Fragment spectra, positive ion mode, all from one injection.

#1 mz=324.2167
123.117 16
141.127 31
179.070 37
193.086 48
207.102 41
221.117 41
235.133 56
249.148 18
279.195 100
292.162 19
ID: The ion is C18H30NO4+. Elutes at 10.1 min.
Assigned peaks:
- 279.195 = C17H27O3+ (loss of CH3NO)
- 249.148 = C15H21O3+ (loss of C3H9NO)
- 235.133 = C14H19O3+ (loss of C4H11NO)
- 221.117 = C13H17O3+
- 207.102 = C12H15O3+
- 193.086 = C11H13O3+
- 179.070 = C10H11O3+
- 141.127 = C9H17O+
- 123.117 = C9H15+

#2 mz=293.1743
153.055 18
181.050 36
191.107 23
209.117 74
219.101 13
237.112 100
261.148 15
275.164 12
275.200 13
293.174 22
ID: The ion is C17H25O4+. Elutes at 10.0 min.
Assigned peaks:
- 293.174 = precursor
- 275.164 = C17H23O3+ (loss of H2O)
- 261.148 = C16H21O3+ (loss of CH4O)
- 237.112 = C13H17O4+ (loss of C4H8)
- 219.101 = C13H15O3+ (loss of C4H10O)
- 209.117 = C12H17O3+ (loss of C5H8O)
- 191.107 = C12H15O2+
- 181.050 = C9H9O4+
- 153.055 = C8H9O3+

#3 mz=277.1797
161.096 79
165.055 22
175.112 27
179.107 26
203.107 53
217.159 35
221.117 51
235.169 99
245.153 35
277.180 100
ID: The ion is C17H25O3+. Elutes at 10.5 min.
Assigned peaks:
- 277.180 = precursor
- 245.153 = C16H21O2+ (loss of CH4O)
- 235.169 = C15H23O2+ (loss of C2H2O)
- 221.117 = C13H17O3+ (loss of C4H8)
- 217.159 = C15H21O+ (loss of C2H4O2)
- 203.107 = C13H15O2+ (loss of C4H10O)
- 179.107 = C11H15O2+ (loss of C6H10O)
- 175.112 = C12H15O+
- 165.055 = C9H9O3+
- 161.096 = C11H13O+

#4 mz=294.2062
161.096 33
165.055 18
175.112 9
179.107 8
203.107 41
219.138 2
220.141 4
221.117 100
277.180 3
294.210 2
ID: The ion is C17H28NO3+. Elutes at 10.4 min.
Assigned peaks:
- 294.210 = precursor
- 221.117 = C13H17O3+ (loss of C4H11N)
- 179.107 = C11H15O2+
- 175.112 = C12H15O+
- 165.055 = C9H9O3+
- 161.096 = C11H13O+

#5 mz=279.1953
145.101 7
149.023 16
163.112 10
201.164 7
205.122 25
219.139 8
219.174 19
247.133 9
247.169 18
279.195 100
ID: The ion is C17H27O3+. Elutes at 10.1 min.
Assigned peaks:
- 279.195 = precursor
- 247.169 = C16H23O2+ (loss of CH4O)
- 219.174 = C15H23O+ (loss of C2H4O2)
- 219.139 = C14H19O2+ (loss of C3H8O)
- 205.122 = C13H17O2+ (loss of C4H10O)
- 201.164 = C15H21+ (loss of C2H6O3)
- 163.112 = C11H15O+
- 145.101 = C11H13+

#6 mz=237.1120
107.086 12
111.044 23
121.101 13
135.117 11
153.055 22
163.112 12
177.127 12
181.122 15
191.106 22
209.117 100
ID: The ion is C13H17O4+. Elutes at 10.1 min.
Assigned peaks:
- 209.117 = C12H17O3+ (loss of CO)
- 191.106 = C12H15O2+ (loss of CH2O2)
- 181.122 = C11H17O2+ (loss of C2O2)
- 163.112 = C11H15O+ (loss of C2H2O3)
- 153.055 = C8H9O3+ (loss of C5H8O)
- 135.117 = C10H15+
- 121.101 = C9H13+
- 111.044 = C6H7O2+
- 107.086 = C8H11+

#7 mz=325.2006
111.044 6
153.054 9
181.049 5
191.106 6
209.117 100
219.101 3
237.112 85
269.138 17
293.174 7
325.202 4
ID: Ion C18H29O5+, likely [M+H]+ of C18H28O5; structure open. Elutes at 10.1 min.
Assigned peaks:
- 325.202 = precursor
- 293.174 = C17H25O4+ (loss of CH4O)
- 269.138 = C14H21O5+ (loss of C4H8)
- 237.112 = C13H17O4+ (loss of C5H12O)
- 209.117 = C12H17O3+
- 191.106 = C12H15O2+
- 181.049 = C9H9O4+
- 153.054 = C8H9O3+
- 111.044 = C6H7O2+

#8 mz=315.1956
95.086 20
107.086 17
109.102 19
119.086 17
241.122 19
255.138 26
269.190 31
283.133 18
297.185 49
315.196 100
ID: The ion is C20H27O3+. Elutes at 10.0 min.
Assigned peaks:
- 315.196 = precursor
- 297.185 = C20H25O2+ (loss of H2O)
- 269.190 = C19H25O+ (loss of CH2O2)
- 255.138 = C17H19O2+ (loss of C3H8O)
- 241.122 = C16H17O2+ (loss of C4H10O)
- 119.086 = C9H11+
- 109.102 = C8H13+
- 107.086 = C8H11+
- 95.086 = C7H11+

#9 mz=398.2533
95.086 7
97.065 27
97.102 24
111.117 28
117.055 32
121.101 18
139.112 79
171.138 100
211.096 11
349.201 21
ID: Ion C21H36NO6+, likely [M+NH4]+ of C21H32O6; structure open. Elutes at 10.3 min.
Assigned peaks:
- 349.201 = C20H29O5+ (loss of CH7NO)
- 211.096 = C11H15O4+
- 171.138 = C10H19O2+
- 139.112 = C9H15O+
- 121.101 = C9H13+
- 117.055 = C5H9O3+
- 111.117 = C8H15+
- 97.102 = C7H13+
- 97.065 = C6H9O+
- 95.086 = C7H11+

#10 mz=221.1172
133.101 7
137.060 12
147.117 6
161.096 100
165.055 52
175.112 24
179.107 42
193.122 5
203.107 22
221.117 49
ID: The ion is C13H17O3+. Elutes at 10.5 min.
Assigned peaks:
- 221.117 = precursor
- 203.107 = C13H15O2+ (loss of H2O)
- 193.122 = C12H17O2+ (loss of CO)
- 179.107 = C11H15O2+ (loss of C2H2O)
- 175.112 = C12H15O+ (loss of CH2O2)
- 165.055 = C9H9O3+ (loss of C4H8)
- 161.096 = C11H13O+ (loss of C2H4O2)
- 147.117 = C11H15+ (loss of C2H2O3)
- 137.060 = C8H9O2+ (loss of C5H8O)

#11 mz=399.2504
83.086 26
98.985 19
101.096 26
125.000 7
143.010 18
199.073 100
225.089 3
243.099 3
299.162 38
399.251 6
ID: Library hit: Tri(butoxyethyl)phosphate; C18H39O7P; [M+H]+; CCCCOCCOP(=O)(OCCOCCCC)OCCOCCCC. (Organic phosphoric acids and derivatives). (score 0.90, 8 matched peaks). Elutes at 10.3 min.
Assigned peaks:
- 399.251 = precursor
- 299.162 = C12H28O6P+
- 243.099 = C8H20O6P+
- 225.089 = C8H18O5P+
- 199.073 = C6H16O5P+
- 143.010 = C2H8O5P+
- 125.000 = C2H6O4P+
- 101.096 = C6H13O+
- 98.985 = H4O4P+
- 83.086 = C6H11+

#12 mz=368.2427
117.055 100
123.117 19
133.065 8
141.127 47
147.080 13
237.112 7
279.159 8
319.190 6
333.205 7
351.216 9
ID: Ion C20H34NO5+, likely [M+NH4]+ of C20H30O5; structure open. Elutes at 10.3 min.
Assigned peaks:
- 351.216 = C20H31O5+ (loss of NH3)
- 333.205 = C20H29O4+ (loss of H2O + NH3)
- 319.190 = C19H27O4+ (loss of CH7NO)
- 279.159 = C16H23O4+ (loss of C4H11NO)
- 237.112 = C13H17O4+
- 147.080 = C10H11O+
- 141.127 = C9H17O+
- 133.065 = C9H9O+
- 123.117 = C9H15+
- 117.055 = C5H9O3+

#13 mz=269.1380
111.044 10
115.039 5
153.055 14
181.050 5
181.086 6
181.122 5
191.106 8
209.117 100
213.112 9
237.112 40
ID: The ion is C14H21O5+. Elutes at 10.0 min.
Assigned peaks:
- 237.112 = C13H17O4+ (loss of CH4O)
- 213.112 = C11H17O4+ (loss of C3H4O)
- 209.117 = C12H17O3+ (loss of C2H4O2)
- 191.106 = C12H15O2+ (loss of C2H6O3)
- 181.122 = C11H17O2+ (loss of C3H4O3)
- 181.086 = C10H13O3+ (loss of C4H8O2)
- 181.050 = C9H9O4+ (loss of C5H12O)
- 153.055 = C8H9O3+
- 115.039 = C5H7O3+
- 111.044 = C6H7O2+

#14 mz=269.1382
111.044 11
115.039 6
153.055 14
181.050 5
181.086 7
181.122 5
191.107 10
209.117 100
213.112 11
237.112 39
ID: The ion is C14H21O5+. Elutes at 10.1 min.
Assigned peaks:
- 237.112 = C13H17O4+ (loss of CH4O)
- 213.112 = C11H17O4+ (loss of C3H4O)
- 209.117 = C12H17O3+ (loss of C2H4O2)
- 191.107 = C12H15O2+ (loss of C2H6O3)
- 181.122 = C11H17O2+ (loss of C3H4O3)
- 181.086 = C10H13O3+ (loss of C4H8O2)
- 181.050 = C9H9O4+ (loss of C5H12O)
- 153.055 = C8H9O3+
- 115.039 = C5H7O3+
- 111.044 = C6H7O2+

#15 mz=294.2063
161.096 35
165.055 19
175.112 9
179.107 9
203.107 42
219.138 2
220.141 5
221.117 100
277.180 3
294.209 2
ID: The ion is C17H28NO3+. Likely class: Benzene and substituted derivatives. Elutes at 10.5 min.
Assigned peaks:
- 294.209 = precursor
- 221.117 = C13H17O3+ (loss of C4H11N)
- 179.107 = C11H15O2+
- 175.112 = C12H15O+
- 165.055 = C9H9O3+
- 161.096 = C11H13O+

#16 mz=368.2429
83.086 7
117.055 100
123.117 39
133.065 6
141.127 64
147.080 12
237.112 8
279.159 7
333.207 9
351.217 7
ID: Ion C20H34NO5+, likely [M+NH4]+ of C20H30O5; structure open. Elutes at 10.2 min.
Assigned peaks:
- 351.217 = C20H31O5+ (loss of NH3)
- 333.207 = C20H29O4+ (loss of H2O + NH3)
- 279.159 = C16H23O4+ (loss of C4H11NO)
- 237.112 = C13H17O4+
- 147.080 = C10H11O+
- 141.127 = C9H17O+
- 133.065 = C9H9O+
- 123.117 = C9H15+
- 117.055 = C5H9O3+
- 83.086 = C6H11+

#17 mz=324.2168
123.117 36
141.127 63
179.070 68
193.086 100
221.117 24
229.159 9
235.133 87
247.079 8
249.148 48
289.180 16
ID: The ion is C18H30NO4+. Elutes at 10.0 min.
Assigned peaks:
- 289.180 = C18H25O3+ (loss of H2O + NH3)
- 249.148 = C15H21O3+ (loss of C3H9NO)
- 235.133 = C14H19O3+ (loss of C4H11NO)
- 229.159 = C16H21O+ (loss of C2H9NO3)
- 221.117 = C13H17O3+
- 193.086 = C11H13O3+
- 179.070 = C10H11O3+
- 141.127 = C9H17O+
- 123.117 = C9H15+

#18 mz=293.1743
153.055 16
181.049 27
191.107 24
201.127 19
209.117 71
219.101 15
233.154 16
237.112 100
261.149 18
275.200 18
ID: The ion is C17H25O4+. Elutes at 10.1 min.
Assigned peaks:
- 261.149 = C16H21O3+ (loss of CH4O)
- 237.112 = C13H17O4+ (loss of C4H8)
- 233.154 = C15H21O2+ (loss of C2H4O2)
- 219.101 = C13H15O3+ (loss of C4H10O)
- 209.117 = C12H17O3+ (loss of C5H8O)
- 201.127 = C14H17O+ (loss of C3H8O3)
- 191.107 = C12H15O2+
- 181.049 = C9H9O4+
- 153.055 = C8H9O3+

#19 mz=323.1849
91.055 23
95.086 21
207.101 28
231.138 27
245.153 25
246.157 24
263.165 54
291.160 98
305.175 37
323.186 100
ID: Ion C18H27O5+, likely [M+H]+ of C18H26O5; structure open. Elutes at 10.2 min.
Assigned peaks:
- 323.186 = precursor
- 305.175 = C18H25O4+ (loss of H2O)
- 291.160 = C17H23O4+ (loss of CH4O)
- 263.165 = C16H23O3+ (loss of C2H4O2)
- 245.153 = C16H21O2+ (loss of C2H6O3)
- 231.138 = C15H19O2+ (loss of C3H8O3)
- 207.101 = C12H15O3+
- 95.086 = C7H11+
- 91.055 = C7H7+

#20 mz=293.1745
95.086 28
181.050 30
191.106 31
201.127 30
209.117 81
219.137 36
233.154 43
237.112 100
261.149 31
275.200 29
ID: The ion is C17H25O4+. Elutes at 10.2 min.
Assigned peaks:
- 261.149 = C16H21O3+ (loss of CH4O)
- 237.112 = C13H17O4+ (loss of C4H8)
- 233.154 = C15H21O2+ (loss of C2H4O2)
- 219.137 = C14H19O2+ (loss of C3H6O2)
- 209.117 = C12H17O3+ (loss of C5H8O)
- 201.127 = C14H17O+ (loss of C3H8O3)
- 191.106 = C12H15O2+
- 181.050 = C9H9O4+
- 95.086 = C7H11+

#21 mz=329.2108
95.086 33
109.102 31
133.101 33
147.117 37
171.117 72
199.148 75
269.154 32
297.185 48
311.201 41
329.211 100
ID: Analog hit: 7-hydroxy-10-(hydroxymethyl)-4,8,11,15-tetramethylbicyclo[11.2.0]pentadeca-4,8,14-trien-6-one | CC1=CC(=O)C(O)C(C)=CC(CO)C(C)CC2C=C(C)C2CC1 | [M+H-H2O]+ | delta +27.9949 | +CO. Ion formula C21H29O3+. The formula is firmer than the structure. Elutes at 10.4 min.
Assigned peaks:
- 329.211 = precursor
- 311.201 = C21H27O2+ (loss of H2O)
- 269.154 = C18H21O2+ (loss of C3H8O)
- 199.148 = C15H19+
- 171.117 = C13H15+
- 147.117 = C11H15+
- 109.102 = C8H13+
- 95.086 = C7H11+

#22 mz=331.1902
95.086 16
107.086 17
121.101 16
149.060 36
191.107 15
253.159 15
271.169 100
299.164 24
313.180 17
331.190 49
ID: The ion is C20H27O4+. Elutes at 10.3 min.
Assigned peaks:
- 331.190 = precursor
- 313.180 = C20H25O3+ (loss of H2O)
- 299.164 = C19H23O3+ (loss of CH4O)
- 271.169 = C18H23O2+ (loss of C2H4O2)
- 253.159 = C18H21O+ (loss of C2H6O3)
- 191.107 = C12H15O2+
- 149.060 = C9H9O2+
- 121.101 = C9H13+
- 107.086 = C8H11+
- 95.086 = C7H11+

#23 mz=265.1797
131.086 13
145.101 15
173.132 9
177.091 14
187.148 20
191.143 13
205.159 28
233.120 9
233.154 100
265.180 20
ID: The ion is C16H25O3+. Elutes at 10.1 min.
Assigned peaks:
- 265.180 = precursor
- 233.154 = C15H21O2+ (loss of CH4O)
- 205.159 = C14H21O+ (loss of C2H4O2)
- 191.143 = C13H19O+ (loss of C3H6O2)
- 187.148 = C14H19+ (loss of C2H6O3)
- 177.091 = C11H13O2+ (loss of C5H12O)
- 173.132 = C13H17+ (loss of C3H8O3)
- 145.101 = C11H13+
- 131.086 = C10H11+

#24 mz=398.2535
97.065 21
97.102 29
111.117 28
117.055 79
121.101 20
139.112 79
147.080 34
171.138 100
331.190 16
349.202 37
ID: Ion C21H36NO6+, likely [M+NH4]+ of C21H32O6; structure open. Elutes at 10.4 min.
Assigned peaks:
- 349.202 = C20H29O5+ (loss of CH7NO)
- 171.138 = C10H19O2+
- 147.080 = C10H11O+
- 139.112 = C9H15O+
- 121.101 = C9H13+
- 117.055 = C5H9O3+
- 111.117 = C8H15+
- 97.102 = C7H13+
- 97.065 = C6H9O+

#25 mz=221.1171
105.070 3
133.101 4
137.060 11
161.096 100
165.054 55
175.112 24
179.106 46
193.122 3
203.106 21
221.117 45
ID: The ion is C13H17O3+. Elutes at 10.3 min.
Assigned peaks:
- 221.117 = precursor
- 203.106 = C13H15O2+ (loss of H2O)
- 179.106 = C11H15O2+ (loss of C2H2O)
- 175.112 = C12H15O+ (loss of CH2O2)
- 165.054 = C9H9O3+ (loss of C4H8)
- 161.096 = C11H13O+ (loss of C2H4O2)
- 137.060 = C8H9O2+ (loss of C5H8O)

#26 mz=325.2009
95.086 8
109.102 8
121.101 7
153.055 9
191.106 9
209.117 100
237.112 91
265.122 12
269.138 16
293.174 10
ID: Tentative composition C18H29O5+. Elutes at 10.3 min.
Assigned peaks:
- 293.174 = C17H25O4+ (loss of CH4O)
- 269.138 = C14H21O5+ (loss of C4H8)
- 237.112 = C13H17O4+ (loss of C5H12O)
- 209.117 = C12H17O3+
- 191.106 = C12H15O2+
- 153.055 = C8H9O3+
- 121.101 = C9H13+
- 109.102 = C8H13+
- 95.086 = C7H11+

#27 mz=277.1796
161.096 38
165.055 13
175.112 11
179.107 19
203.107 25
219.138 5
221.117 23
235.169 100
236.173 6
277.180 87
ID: The ion is C17H25O3+. Elutes at 10.4 min.
Assigned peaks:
- 277.180 = precursor
- 235.169 = C15H23O2+ (loss of C2H2O)
- 221.117 = C13H17O3+ (loss of C4H8)
- 219.138 = C14H19O2+ (loss of C3H6O)
- 203.107 = C13H15O2+ (loss of C4H10O)
- 179.107 = C11H15O2+ (loss of C6H10O)
- 175.112 = C12H15O+
- 165.055 = C9H9O3+
- 161.096 = C11H13O+

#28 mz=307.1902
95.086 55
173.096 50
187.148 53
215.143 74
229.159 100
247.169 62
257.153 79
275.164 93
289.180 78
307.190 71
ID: The ion is C18H27O4+. Elutes at 10.3 min.
Assigned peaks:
- 307.190 = precursor
- 289.180 = C18H25O3+ (loss of H2O)
- 275.164 = C17H23O3+ (loss of CH4O)
- 257.153 = C17H21O2+ (loss of CH6O2)
- 247.169 = C16H23O2+ (loss of C2H4O2)
- 229.159 = C16H21O+ (loss of C2H6O3)
- 215.143 = C15H19O+ (loss of C3H8O3)
- 187.148 = C14H19+
- 173.096 = C12H13O+
- 95.086 = C7H11+

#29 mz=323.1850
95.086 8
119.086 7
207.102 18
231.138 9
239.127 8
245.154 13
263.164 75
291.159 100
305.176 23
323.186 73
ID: The ion is C18H27O5+. Elutes at 10.1 min.
Assigned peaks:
- 323.186 = precursor
- 305.176 = C18H25O4+ (loss of H2O)
- 291.159 = C17H23O4+ (loss of CH4O)
- 263.164 = C16H23O3+ (loss of C2H4O2)
- 245.154 = C16H21O2+ (loss of C2H6O3)
- 239.127 = C13H19O4+ (loss of C5H8O)
- 231.138 = C15H19O2+ (loss of C3H8O3)
- 207.102 = C12H15O3+
- 119.086 = C9H11+
- 95.086 = C7H11+

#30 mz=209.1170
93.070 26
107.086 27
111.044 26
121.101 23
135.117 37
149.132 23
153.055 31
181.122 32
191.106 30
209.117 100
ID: The ion is C12H17O3+. Elutes at 10.1 min.
Assigned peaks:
- 209.117 = precursor
- 191.106 = C12H15O2+ (loss of H2O)
- 181.122 = C11H17O2+ (loss of CO)
- 153.055 = C8H9O3+ (loss of C4H8)
- 135.117 = C10H15+ (loss of C2H2O3)
- 121.101 = C9H13+ (loss of C3H4O3)
- 111.044 = C6H7O2+ (loss of C6H10O)
- 107.086 = C8H11+
- 93.070 = C7H9+

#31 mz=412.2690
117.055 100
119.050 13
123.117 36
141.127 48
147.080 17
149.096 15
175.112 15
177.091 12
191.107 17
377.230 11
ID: Ion C22H38NO6+, likely [M+NH4]+ of C22H34O6; structure open. Elutes at 10.2 min.
Assigned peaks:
- 191.107 = C12H15O2+
- 177.091 = C11H13O2+
- 175.112 = C12H15O+
- 149.096 = C10H13O+
- 147.080 = C10H11O+
- 141.127 = C9H17O+
- 123.117 = C9H15+
- 119.050 = C8H7O+
- 117.055 = C5H9O3+

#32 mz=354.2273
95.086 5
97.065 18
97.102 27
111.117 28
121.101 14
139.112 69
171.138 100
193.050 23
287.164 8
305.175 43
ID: Ion C19H32NO5+, likely [M+NH4]+ of C19H28O5; structure open. Elutes at 10.3 min.
Assigned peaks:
- 305.175 = C18H25O4+ (loss of CH7NO)
- 287.164 = C18H23O3+ (loss of CH9NO2)
- 193.050 = C10H9O4+
- 171.138 = C10H19O2+
- 139.112 = C9H15O+
- 121.101 = C9H13+
- 111.117 = C8H15+
- 97.102 = C7H13+
- 97.065 = C6H9O+
- 95.086 = C7H11+

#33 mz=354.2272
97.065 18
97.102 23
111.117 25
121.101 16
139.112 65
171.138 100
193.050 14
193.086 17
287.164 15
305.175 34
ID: Ion C19H32NO5+, likely [M+NH4]+ of C19H28O5; structure open. Elutes at 10.4 min.
Assigned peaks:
- 305.175 = C18H25O4+ (loss of CH7NO)
- 287.164 = C18H23O3+ (loss of CH9NO2)
- 193.086 = C11H13O3+
- 193.050 = C10H9O4+
- 171.138 = C10H19O2+
- 139.112 = C9H15O+
- 121.101 = C9H13+
- 111.117 = C8H15+
- 97.102 = C7H13+
- 97.065 = C6H9O+

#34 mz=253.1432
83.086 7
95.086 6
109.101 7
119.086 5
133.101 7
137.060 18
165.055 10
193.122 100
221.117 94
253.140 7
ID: The ion is C14H21O4+. Elutes at 10.5 min.
Assigned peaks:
- 221.117 = C13H17O3+ (loss of CH4O)
- 193.122 = C12H17O2+ (loss of C2H4O2)
- 165.055 = C9H9O3+ (loss of C5H12O)
- 137.060 = C8H9O2+
- 119.086 = C9H11+
- 109.101 = C8H13+
- 95.086 = C7H11+
- 83.086 = C6H11+

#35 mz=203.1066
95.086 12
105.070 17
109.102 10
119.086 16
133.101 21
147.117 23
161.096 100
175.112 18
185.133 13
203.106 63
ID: The ion is C13H15O2+. Elutes at 10.4 min.
Assigned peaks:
- 203.106 = precursor
- 175.112 = C12H15O+ (loss of CO)
- 161.096 = C11H13O+ (loss of C2H2O)
- 147.117 = C11H15+ (loss of C2O2)
- 119.086 = C9H11+ (loss of C4H4O2)
- 105.070 = C8H9+ (loss of C5H6O2)
- 95.086 = C7H11+

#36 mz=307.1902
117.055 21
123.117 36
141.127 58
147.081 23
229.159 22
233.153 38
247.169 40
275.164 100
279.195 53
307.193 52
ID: No annotation. Elutes at 10.1 min.

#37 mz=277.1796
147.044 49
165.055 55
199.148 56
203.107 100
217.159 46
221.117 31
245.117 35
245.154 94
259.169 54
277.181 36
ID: The ion is C17H25O3+. Elutes at 10.0 min.
Assigned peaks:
- 277.181 = precursor
- 259.169 = C17H23O2+ (loss of H2O)
- 245.154 = C16H21O2+ (loss of CH4O)
- 221.117 = C13H17O3+ (loss of C4H8)
- 217.159 = C15H21O+ (loss of C2H4O2)
- 203.107 = C13H15O2+ (loss of C4H10O)
- 199.148 = C15H19+ (loss of C2H6O3)
- 165.055 = C9H9O3+
- 147.044 = C9H7O2+

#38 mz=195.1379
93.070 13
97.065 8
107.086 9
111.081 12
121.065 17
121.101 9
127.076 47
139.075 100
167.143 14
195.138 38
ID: The ion is C12H19O2+. Elutes at 10.4 min.
Assigned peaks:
- 195.138 = precursor
- 167.143 = C11H19O+ (loss of CO)
- 139.075 = C8H11O2+ (loss of C4H8)
- 127.076 = C7H11O2+ (loss of C5H8)
- 121.101 = C9H13+ (loss of C3H6O2)
- 121.065 = C8H9O+ (loss of C4H10O)
- 111.081 = C7H11O+ (loss of C5H8O)
- 107.086 = C8H11+ (loss of C4H8O2)
- 97.065 = C6H9O+ (loss of C6H10O)
- 93.070 = C7H9+

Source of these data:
Source given for the study: environmental samples
MS platform: Q Exactive
Preparation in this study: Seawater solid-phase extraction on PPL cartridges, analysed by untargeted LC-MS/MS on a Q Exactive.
Sample metadata: extract: PPL solid-phase extraction; material: coastal sea water DOM
Title: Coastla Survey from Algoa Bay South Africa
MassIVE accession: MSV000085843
